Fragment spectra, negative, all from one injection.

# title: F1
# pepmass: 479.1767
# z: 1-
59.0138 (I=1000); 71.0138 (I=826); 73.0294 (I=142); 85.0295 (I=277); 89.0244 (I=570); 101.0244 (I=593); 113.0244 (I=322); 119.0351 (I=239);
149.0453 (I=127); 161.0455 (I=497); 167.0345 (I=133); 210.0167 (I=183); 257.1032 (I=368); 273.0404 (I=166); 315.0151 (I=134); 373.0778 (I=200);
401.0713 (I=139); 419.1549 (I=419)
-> Composition C20H31O13-; not identified further. Confidence 1.00. Energy setting: 27.5.
Annotated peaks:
- 59.0138 C2H3O2-
- 71.0138 C3H3O2-
- 73.0294 C3H5O2-
- 85.0295 C4H5O2-
- 89.0244 C3H5O3-
- 101.0244 C4H5O3-
- 113.0244 C5H5O3-
- 119.0351 C4H7O4-
- 149.0453 C5H9O5-
- 161.0455 C6H9O5-
- 167.0345 C8H7O4-
- 210.0167 C9H6O6-•
- 257.1032 C12H17O6-
- 419.1549 C18H27O11- (C2H4O2 lost)

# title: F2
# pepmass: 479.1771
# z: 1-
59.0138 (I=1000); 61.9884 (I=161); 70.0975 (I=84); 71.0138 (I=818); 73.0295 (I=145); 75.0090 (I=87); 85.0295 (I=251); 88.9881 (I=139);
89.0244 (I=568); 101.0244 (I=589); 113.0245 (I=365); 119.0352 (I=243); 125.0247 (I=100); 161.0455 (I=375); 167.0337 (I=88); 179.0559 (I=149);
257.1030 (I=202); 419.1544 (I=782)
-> Composition C20H31O13-; not identified further. Confidence 1.00. Energy setting: 27.5.
Annotated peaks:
- 59.0138 C2H3O2-
- 71.0138 C3H3O2-
- 73.0295 C3H5O2-
- 75.0090 C2H3O3-
- 85.0295 C4H5O2-
- 88.9881 C2HO4-
- 89.0244 C3H5O3-
- 101.0244 C4H5O3-
- 113.0245 C5H5O3-
- 119.0352 C4H7O4-
- 125.0247 C6H5O3-
- 161.0455 C6H9O5-
- 179.0559 C6H11O6-
- 257.1030 C12H17O6-

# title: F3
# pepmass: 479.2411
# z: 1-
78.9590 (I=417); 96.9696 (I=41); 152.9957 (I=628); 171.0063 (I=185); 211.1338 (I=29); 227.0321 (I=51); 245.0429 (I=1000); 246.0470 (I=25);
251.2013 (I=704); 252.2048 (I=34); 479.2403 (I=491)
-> Level 3: LPG 16:2 | C22H41O9P | [M-H]-. Energy setting: 27.5.
Annotated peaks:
- 78.9590 O3P-
- 96.9696 H2O4P-
- 152.9957 C3H6O5P-
- 171.0063 C3H8O6P-
- 227.0321 C6H12O7P-
- 245.0429 C6H14O8P-
- 251.2013 C16H27O2-
- 479.2403 C22H40O9P- (precursor)

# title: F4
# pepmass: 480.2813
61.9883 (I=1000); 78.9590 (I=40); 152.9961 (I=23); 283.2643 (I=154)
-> No annotation. Energy setting: 27.5.

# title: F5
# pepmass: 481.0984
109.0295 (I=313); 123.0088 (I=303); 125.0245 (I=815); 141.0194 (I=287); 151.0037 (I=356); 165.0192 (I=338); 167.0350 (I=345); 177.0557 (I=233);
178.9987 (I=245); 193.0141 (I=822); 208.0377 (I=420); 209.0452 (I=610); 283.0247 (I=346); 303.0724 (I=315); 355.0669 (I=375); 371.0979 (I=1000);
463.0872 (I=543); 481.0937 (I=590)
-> Unassigned. Energy setting: 27.5.

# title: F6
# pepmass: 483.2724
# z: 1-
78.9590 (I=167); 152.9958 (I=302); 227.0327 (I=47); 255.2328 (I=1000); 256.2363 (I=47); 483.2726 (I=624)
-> [M-H]- of LPG 16:0, C22H45O9P (rule-based lipid annotation). The spectrum gives chain length, not branching or attachment site. Energy setting: 27.5.
Annotated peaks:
- 78.9590 O3P-
- 152.9958 C3H6O5P-
- 227.0327 C6H12O7P-
- 255.2328 C16H31O2-
- 483.2726 C22H44O9P- (precursor)

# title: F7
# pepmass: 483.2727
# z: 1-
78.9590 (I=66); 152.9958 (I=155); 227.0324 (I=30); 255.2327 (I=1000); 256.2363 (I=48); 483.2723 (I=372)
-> Lipid: LPG 16:0 (C22H45O9P, [M-H]-). Energy setting: 27.5.
Annotated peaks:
- 78.9590 O3P-
- 152.9958 C3H6O5P-
- 255.2327 C16H31O2-
- 483.2723 C22H44O9P- (precursor)

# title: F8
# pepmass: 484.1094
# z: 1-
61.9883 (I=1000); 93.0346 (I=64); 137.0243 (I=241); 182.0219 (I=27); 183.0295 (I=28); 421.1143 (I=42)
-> The ion is best explained as C20H22NO13-. Energy setting: 27.5.
Annotated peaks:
- 93.0346 C6H5O-
- 137.0243 C7H5O3-

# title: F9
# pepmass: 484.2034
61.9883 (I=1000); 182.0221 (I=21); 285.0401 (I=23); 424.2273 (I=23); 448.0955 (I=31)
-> Unassigned. Energy setting: 27.5.

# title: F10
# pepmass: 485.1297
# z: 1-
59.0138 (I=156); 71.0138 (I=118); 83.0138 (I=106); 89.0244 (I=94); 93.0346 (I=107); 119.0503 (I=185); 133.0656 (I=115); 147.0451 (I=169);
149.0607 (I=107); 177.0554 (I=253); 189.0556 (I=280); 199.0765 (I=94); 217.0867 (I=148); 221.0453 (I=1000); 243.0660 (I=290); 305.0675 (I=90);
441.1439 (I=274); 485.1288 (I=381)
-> Ion C21H25O13-, likely [M-H]- of C21H26O13; structure open. Confidence 0.98. Energy setting: 27.5.
Annotated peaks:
- 59.0138 C2H3O2-
- 71.0138 C3H3O2-
- 83.0138 C4H3O2-
- 89.0244 C3H5O3-
- 93.0346 C6H5O-
- 119.0503 C8H7O-
- 133.0656 C9H9O-
- 147.0451 C9H7O2-
- 149.0607 C9H9O2-
- 177.0554 C10H9O3-
- 189.0556 C11H9O3-
- 199.0765 C13H11O2-
- 217.0867 C13H13O3-
- 221.0453 C11H9O5-
- 243.0660 C14H11O4-
- 305.0675 C15H13O7-
- 485.1288 C21H25O13- (precursor)

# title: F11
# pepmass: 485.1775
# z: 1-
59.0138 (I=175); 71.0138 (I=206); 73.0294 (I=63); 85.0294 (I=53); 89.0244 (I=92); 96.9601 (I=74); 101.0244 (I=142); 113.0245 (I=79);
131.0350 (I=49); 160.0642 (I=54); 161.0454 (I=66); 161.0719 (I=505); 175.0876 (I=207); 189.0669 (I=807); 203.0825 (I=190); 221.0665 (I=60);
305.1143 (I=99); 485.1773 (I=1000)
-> Ion C21H29N2O11-, likely [M-H]- of C21H30N2O11; structure open. Confidence 0.94. Energy setting: 27.5.
Annotated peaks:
- 59.0138 C2H3O2-
- 71.0138 C3H3O2-
- 73.0294 C3H5O2-
- 85.0294 C4H5O2-
- 89.0244 C3H5O3-
- 101.0244 C4H5O3-
- 113.0245 C5H5O3-
- 131.0350 C5H7O4-
- 161.0454 C6H9O5-
- 161.0719 C9H9N2O-
- 175.0876 C10H11N2O-
- 189.0669 C10H9N2O2-
- 203.0825 C11H11N2O2-
- 221.0665 C8H13O7-
- 305.1143 C15H17N2O5-
- 485.1773 C21H29N2O11- (precursor)

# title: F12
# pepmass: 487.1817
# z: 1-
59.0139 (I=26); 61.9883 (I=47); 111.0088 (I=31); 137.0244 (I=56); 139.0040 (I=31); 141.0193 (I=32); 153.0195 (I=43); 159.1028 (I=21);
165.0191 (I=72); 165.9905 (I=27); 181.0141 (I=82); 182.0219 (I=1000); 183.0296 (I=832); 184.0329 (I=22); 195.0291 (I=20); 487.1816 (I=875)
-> Tentative composition C22H31O12-. Confidence 0.57. Energy setting: 27.5.
Annotated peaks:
- 137.0244 C7H5O3-
- 153.0195 C7H5O4-
- 165.0191 C8H5O4-
- 181.0141 C8H5O5-
- 182.0219 C8H6O5-•
- 183.0296 C8H7O5-
- 487.1816 C22H31O12- (precursor)

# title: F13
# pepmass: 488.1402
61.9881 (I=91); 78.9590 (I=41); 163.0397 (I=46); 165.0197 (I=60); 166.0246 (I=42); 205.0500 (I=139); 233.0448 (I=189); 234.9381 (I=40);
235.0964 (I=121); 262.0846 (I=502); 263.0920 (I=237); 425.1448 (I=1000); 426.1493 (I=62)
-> Unknown. Energy setting: 27.5.

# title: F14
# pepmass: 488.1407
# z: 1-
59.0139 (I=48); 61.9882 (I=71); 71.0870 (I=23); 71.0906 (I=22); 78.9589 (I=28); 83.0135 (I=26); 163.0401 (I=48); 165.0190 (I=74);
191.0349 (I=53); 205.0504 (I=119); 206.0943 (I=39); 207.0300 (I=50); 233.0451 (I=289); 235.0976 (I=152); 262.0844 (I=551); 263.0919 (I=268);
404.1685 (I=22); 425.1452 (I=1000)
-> Best formula C20H27NO13 as [M-H]-; not identified further. Energy setting: 27.5.
Annotated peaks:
- 59.0139 C2H3O2-
- 163.0401 C9H7O3-
- 165.0190 C8H5O4-
- 191.0349 C10H7O4-
- 205.0504 C11H9O4-
- 207.0300 C10H7O5-
- 233.0451 C12H9O5-
- 235.0976 C13H15O4-
- 262.0844 C14H14O5-•
- 263.0919 C14H15O5-

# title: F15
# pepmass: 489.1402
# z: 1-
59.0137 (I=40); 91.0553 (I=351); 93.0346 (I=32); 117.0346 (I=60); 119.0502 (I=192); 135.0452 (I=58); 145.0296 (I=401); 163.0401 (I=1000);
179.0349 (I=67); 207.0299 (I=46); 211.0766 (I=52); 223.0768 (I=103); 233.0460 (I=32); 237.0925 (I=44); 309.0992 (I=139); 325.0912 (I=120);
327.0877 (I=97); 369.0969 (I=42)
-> Ion C24H25O11-, likely [M-H]- of C24H26O11; structure open. Confidence 0.98. Energy setting: 27.5.
Annotated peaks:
- 59.0137 C2H3O2-
- 91.0553 C7H7-
- 117.0346 C8H5O-
- 119.0502 C8H7O-
- 135.0452 C8H7O2-
- 145.0296 C9H5O2-
- 163.0401 C9H7O3-
- 179.0349 C9H7O4-
- 207.0299 C10H7O5-
- 211.0766 C14H11O2-
- 223.0768 C15H11O2-
- 237.0925 C16H13O2-
- 309.0992 C15H17O7-
- 327.0877 C18H15O6-

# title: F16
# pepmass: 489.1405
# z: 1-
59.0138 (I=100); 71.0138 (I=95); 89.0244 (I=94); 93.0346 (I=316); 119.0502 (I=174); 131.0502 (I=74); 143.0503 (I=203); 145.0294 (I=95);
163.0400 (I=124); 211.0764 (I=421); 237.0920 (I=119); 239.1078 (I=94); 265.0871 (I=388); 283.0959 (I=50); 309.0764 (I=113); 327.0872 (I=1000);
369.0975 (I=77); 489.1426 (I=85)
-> Ion C24H25O11-, likely [M-H]- of C24H26O11; structure open. Confidence 0.98. Energy setting: 27.5.
Annotated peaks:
- 59.0138 C2H3O2-
- 71.0138 C3H3O2-
- 89.0244 C3H5O3-
- 93.0346 C6H5O-
- 119.0502 C8H7O-
- 131.0502 C9H7O-
- 143.0503 C10H7O-
- 145.0294 C9H5O2-
- 163.0400 C9H7O3-
- 211.0764 C14H11O2-
- 237.0920 C16H13O2-
- 239.1078 C16H15O2-
- 265.0871 C17H13O3-
- 309.0764 C18H13O5-
- 327.0872 C18H15O6-
- 369.0975 C20H17O7-
- 489.1426 C24H25O11- (precursor)

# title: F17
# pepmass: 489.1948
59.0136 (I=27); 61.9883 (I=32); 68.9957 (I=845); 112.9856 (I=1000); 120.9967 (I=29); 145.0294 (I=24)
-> Unassigned. Energy setting: 27.5.

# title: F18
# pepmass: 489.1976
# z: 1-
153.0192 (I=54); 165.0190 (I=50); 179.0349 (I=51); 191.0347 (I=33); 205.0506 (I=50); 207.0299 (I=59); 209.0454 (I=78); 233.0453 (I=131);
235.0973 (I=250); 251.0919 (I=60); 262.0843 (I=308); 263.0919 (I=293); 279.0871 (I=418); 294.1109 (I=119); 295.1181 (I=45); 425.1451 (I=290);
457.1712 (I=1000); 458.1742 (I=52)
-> Tentative composition C22H33O12-. Confidence 0.86. Energy setting: 27.5.
Annotated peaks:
- 153.0192 C7H5O4-
- 165.0190 C8H5O4-
- 179.0349 C9H7O4-
- 205.0506 C11H9O4-
- 207.0299 C10H7O5-
- 209.0454 C10H9O5-
- 233.0453 C12H9O5-
- 235.0973 C13H15O4-
- 251.0919 C13H15O5-
- 262.0843 C14H14O5-•
- 263.0919 C14H15O5-
- 279.0871 C14H15O6-
- 294.1109 C15H18O6-•
- 295.1181 C15H19O6-
- 425.1451 C20H25O10- (C2H8O2 lost)
- 457.1712 C21H29O11- (CH4O lost)

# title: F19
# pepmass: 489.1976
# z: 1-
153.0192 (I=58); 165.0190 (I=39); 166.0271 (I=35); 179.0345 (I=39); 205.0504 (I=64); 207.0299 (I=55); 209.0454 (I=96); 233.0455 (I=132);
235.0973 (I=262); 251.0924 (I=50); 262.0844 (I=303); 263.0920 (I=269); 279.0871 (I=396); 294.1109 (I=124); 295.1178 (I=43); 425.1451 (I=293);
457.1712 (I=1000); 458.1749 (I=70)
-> Tentative composition C22H33O12-. Confidence 0.86. Energy setting: 27.5.
Annotated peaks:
- 153.0192 C7H5O4-
- 205.0504 C11H9O4-
- 207.0299 C10H7O5-
- 209.0454 C10H9O5-
- 233.0455 C12H9O5-
- 235.0973 C13H15O4-
- 251.0924 C13H15O5-
- 262.0844 C14H14O5-•
- 263.0920 C14H15O5-
- 279.0871 C14H15O6-
- 294.1109 C15H18O6-•
- 425.1451 C20H25O10- (C2H8O2 lost)
- 457.1712 C21H29O11- (CH4O lost)

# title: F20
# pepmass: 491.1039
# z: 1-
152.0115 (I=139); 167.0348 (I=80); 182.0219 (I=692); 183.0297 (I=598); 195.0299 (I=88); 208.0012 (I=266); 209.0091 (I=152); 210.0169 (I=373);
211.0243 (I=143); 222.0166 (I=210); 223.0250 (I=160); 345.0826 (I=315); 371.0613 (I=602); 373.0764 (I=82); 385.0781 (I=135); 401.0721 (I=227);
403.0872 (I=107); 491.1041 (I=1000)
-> Tentative composition C19H23O15-. Confidence 0.59. Energy setting: 27.5.
Annotated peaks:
- 152.0115 C7H4O4-•
- 167.0348 C8H7O4-
- 182.0219 C8H6O5-•
- 183.0297 C8H7O5-
- 195.0299 C9H7O5-
- 209.0091 C9H5O6-
- 210.0169 C9H6O6-•
- 211.0243 C9H7O6-
- 222.0166 C10H6O6-•
- 223.0250 C10H7O6-
- 345.0826 C14H17O10-
- 371.0613 C15H15O11-
- 385.0781 C16H17O11-
- 401.0721 C16H17O12- (C3H6O3 lost)
- 403.0872 C16H19O12- (C3H4O3 lost)
- 491.1041 C19H23O15- (precursor)

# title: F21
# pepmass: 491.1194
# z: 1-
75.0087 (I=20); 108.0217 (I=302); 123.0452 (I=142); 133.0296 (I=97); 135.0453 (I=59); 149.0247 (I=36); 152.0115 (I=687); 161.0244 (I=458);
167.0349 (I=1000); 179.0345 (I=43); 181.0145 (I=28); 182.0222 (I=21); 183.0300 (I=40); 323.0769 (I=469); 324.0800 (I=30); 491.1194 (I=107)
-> Composition C23H23O12-; not identified further. Confidence 1.00. Energy setting: 27.5.
Annotated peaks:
- 108.0217 C6H4O2-•
- 123.0452 C7H7O2-
- 133.0296 C8H5O2-
- 135.0453 C8H7O2-
- 152.0115 C7H4O4-•
- 161.0244 C9H5O3-
- 167.0349 C8H7O4-
- 179.0345 C9H7O4-
- 183.0300 C8H7O5-
- 323.0769 C15H15O8-
- 491.1194 C23H23O12- (precursor)

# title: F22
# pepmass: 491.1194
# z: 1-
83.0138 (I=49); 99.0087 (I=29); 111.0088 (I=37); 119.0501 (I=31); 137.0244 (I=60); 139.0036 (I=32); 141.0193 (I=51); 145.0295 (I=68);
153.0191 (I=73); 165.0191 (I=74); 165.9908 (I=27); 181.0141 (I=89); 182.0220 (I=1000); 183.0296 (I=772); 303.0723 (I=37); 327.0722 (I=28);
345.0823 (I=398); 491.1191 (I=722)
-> Ion C23H23O12-, likely [M-H]- of C23H24O12; structure open. Confidence 1.00. Energy setting: 27.5.
Annotated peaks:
- 83.0138 C4H3O2-
- 137.0244 C7H5O3-
- 141.0193 C6H5O4-
- 145.0295 C9H5O2-
- 153.0191 C7H5O4-
- 165.0191 C8H5O4-
- 181.0141 C8H5O5-
- 182.0220 C8H6O5-•
- 183.0296 C8H7O5-
- 345.0823 C14H17O10-
- 491.1191 C23H23O12- (precursor)

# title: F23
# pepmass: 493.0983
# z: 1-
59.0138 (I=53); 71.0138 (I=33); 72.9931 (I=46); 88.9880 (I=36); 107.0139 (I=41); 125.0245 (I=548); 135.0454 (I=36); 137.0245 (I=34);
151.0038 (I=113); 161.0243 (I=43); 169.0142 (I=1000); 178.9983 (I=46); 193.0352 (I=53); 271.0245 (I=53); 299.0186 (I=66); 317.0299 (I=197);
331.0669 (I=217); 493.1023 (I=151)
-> Ion C22H21O13-, likely [M-H]- of C22H22O13; structure open. Confidence 0.96. Energy setting: 27.5.
Annotated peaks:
- 59.0138 C2H3O2-
- 72.9931 C2HO3-
- 125.0245 C6H5O3-
- 161.0243 C9H5O3-
- 169.0142 C7H5O5-
- 193.0352 C6H9O7-
- 317.0299 C15H9O8-
- 331.0669 C13H15O10-
- 493.1023 C22H21O13- (precursor)

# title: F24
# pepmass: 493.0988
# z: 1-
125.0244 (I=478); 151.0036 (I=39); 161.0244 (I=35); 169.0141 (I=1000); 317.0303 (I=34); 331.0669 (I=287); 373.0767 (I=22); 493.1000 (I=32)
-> Ion C22H21O13-, likely [M-H]- of C22H22O13; structure open. Confidence 0.99. Energy setting: 27.5.
Annotated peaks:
- 125.0244 C6H5O3-
- 169.0141 C7H5O5-
- 331.0669 C13H15O10-
- 493.1000 C22H21O13- (precursor)

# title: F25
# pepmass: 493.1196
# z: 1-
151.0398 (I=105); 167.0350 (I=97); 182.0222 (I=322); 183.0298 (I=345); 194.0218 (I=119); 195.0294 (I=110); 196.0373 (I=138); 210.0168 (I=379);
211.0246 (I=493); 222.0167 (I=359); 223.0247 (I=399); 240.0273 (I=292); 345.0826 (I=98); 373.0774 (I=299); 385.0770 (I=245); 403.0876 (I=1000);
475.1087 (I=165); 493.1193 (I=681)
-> Ion C19H25O15-, likely [M-H]- of C19H26O15; structure open. Confidence 1.00. Energy setting: 27.5.
Annotated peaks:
- 151.0398 C8H7O3-
- 167.0350 C8H7O4-
- 182.0222 C8H6O5-•
- 183.0298 C8H7O5-
- 194.0218 C9H6O5-•
- 195.0294 C9H7O5-
- 196.0373 C9H8O5-•
- 210.0168 C9H6O6-•
- 211.0246 C9H7O6-
- 222.0167 C10H6O6-•
- 223.0247 C10H7O6-
- 240.0273 C10H8O7-•
- 345.0826 C14H17O10-
- 373.0774 C15H17O11-
- 385.0770 C16H17O11-
- 403.0876 C16H19O12- (C3H6O3 lost)
- 475.1087 C19H23O14- (H2O lost)
- 493.1193 C19H25O15- (precursor)

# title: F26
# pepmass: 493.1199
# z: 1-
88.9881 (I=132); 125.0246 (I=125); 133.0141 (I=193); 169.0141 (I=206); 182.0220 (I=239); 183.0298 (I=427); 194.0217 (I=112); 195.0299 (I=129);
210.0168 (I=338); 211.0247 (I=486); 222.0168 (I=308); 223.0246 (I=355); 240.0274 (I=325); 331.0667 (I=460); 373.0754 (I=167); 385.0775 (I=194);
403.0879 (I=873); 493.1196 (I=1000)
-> Ion C19H25O15-, likely [M-H]- of C19H26O15; structure open. Confidence 0.99. Energy setting: 27.5.
Annotated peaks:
- 88.9881 C2HO4-
- 125.0246 C6H5O3-
- 133.0141 C4H5O5-
- 169.0141 C7H5O5-
- 182.0220 C8H6O5-•
- 183.0298 C8H7O5-
- 194.0217 C9H6O5-•
- 195.0299 C9H7O5-
- 210.0168 C9H6O6-•
- 211.0247 C9H7O6-
- 222.0168 C10H6O6-•
- 223.0246 C10H7O6-
- 240.0274 C10H8O7-•
- 331.0667 C13H15O10-
- 385.0775 C16H17O11-
- 403.0879 C16H19O12- (C3H6O3 lost)
- 493.1196 C19H25O15- (precursor)

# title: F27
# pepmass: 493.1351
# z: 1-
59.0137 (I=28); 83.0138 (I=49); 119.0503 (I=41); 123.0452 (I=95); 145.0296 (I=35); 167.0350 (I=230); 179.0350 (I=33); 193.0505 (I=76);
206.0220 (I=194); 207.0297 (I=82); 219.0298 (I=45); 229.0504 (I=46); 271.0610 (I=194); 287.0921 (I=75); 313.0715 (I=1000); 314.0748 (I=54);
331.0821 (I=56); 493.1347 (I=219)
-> Ion C23H25O12-, likely [M-H]- of C23H26O12; structure open. Confidence 0.98. Energy setting: 27.5.
Annotated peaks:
- 83.0138 C4H3O2-
- 119.0503 C8H7O-
- 123.0452 C7H7O2-
- 167.0350 C8H7O4-
- 193.0505 C10H9O4-
- 206.0220 C10H6O5-•
- 207.0297 C10H7O5-
- 219.0298 C11H7O5-
- 229.0504 C13H9O4-
- 271.0610 C15H11O5-
- 287.0921 C16H15O5-
- 313.0715 C17H13O6-
- 331.0821 C17H15O7-
- 493.1347 C23H25O12- (precursor)

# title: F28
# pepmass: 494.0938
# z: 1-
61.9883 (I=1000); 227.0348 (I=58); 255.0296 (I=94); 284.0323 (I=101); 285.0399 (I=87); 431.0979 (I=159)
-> Level 4: C21H20NO13-. Energy setting: 27.5.
Annotated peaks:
- 227.0348 C13H7O4-
- 284.0323 C15H8O6-•
- 285.0399 C15H9O6-

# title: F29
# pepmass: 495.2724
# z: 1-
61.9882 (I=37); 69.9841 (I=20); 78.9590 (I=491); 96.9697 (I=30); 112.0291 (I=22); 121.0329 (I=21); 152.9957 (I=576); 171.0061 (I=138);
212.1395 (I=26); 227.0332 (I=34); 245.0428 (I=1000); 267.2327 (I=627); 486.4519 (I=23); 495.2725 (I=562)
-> lysophosphatidylglycerol; LPG 17:1; C23H45O9P; [M-H]-. Energy setting: 27.5.
Annotated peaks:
- 78.9590 O3P-
- 152.9957 C3H6O5P-
- 171.0061 C3H8O6P-
- 245.0428 C6H14O8P-
- 267.2327 C17H31O2-
- 495.2725 C23H44O9P- (precursor)

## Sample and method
Study organism: Pleuropterus multiflorus
Acquired on: Q Exactive
Study: Reference metabolome of Pleuropterus multiflorus, several tissues, redundant spectra removed
